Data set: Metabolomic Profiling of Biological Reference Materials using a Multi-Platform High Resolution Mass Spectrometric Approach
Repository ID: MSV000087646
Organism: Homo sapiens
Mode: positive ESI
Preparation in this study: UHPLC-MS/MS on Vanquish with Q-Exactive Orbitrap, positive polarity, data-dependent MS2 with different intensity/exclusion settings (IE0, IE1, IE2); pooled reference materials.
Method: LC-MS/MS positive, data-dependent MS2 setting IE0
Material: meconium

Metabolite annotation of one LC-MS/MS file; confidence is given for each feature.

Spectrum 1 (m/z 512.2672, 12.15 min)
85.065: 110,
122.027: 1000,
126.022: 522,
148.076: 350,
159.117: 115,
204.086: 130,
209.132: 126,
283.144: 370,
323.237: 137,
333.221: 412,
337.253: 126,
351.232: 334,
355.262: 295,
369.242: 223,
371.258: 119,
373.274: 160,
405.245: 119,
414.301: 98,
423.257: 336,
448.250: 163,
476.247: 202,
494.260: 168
Peaks explained: 423.257 C24H39O4S+, 351.232 C24H31O2+, 333.221 C24H29O+, 148.076 C9H10NO+, 126.022 C2H8NO3S+, 122.027 C3H8NO2S+. Ion formula C26H42NO7S+; adduct and structure open. Confidence 0.98.

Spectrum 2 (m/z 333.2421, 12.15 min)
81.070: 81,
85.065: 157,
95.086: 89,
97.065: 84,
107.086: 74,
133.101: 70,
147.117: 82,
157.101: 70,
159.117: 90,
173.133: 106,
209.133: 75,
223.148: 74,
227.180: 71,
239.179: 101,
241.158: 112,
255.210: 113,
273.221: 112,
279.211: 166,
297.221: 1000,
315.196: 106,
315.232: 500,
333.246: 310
Main product ions: 315.232 C21H31O2+, 297.221 C21H29O+. Tentative: Alfaxalone (C21H32O3, [M+H]+), CC(=O)C1CCC2C3CCC4CC(O)CCC4(C)C3C(=O)CC12C, or a close isomer.

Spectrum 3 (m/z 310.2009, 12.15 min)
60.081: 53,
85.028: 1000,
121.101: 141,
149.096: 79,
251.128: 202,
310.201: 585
Main product ions: 251.128 C14H19O4+, 85.028 C4H5O2+. Lipid: CAR 10:3 (C17H27NO4, [M+H]+).

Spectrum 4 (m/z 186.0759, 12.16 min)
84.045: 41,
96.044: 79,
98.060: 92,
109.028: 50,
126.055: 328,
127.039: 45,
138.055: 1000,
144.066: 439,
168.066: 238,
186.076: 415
Fragment formulas: 168.066 C8H10NO3+, 144.066 C6H10NO3+, 138.055 C7H8NO2+, 126.055 C6H8NO2+. Ion formula C8H12NO4+; adduct and structure open. Confidence 1.00.

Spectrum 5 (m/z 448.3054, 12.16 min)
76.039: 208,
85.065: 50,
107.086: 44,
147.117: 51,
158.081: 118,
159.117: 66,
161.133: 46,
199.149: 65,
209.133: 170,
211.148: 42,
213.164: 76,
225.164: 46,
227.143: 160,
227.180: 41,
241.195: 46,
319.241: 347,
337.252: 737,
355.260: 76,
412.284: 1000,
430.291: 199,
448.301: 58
Losses: H4O2 (two waters) to 412.284. glycocholic acid, C26H43NO6, [M+H-H2O]+, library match (level 2). SMILES C1CC(O)CC2CC(O)C3C(CC(O)C4(C)C(C(C)CCC(=O)NCC(=O)O)CCC34)C12C
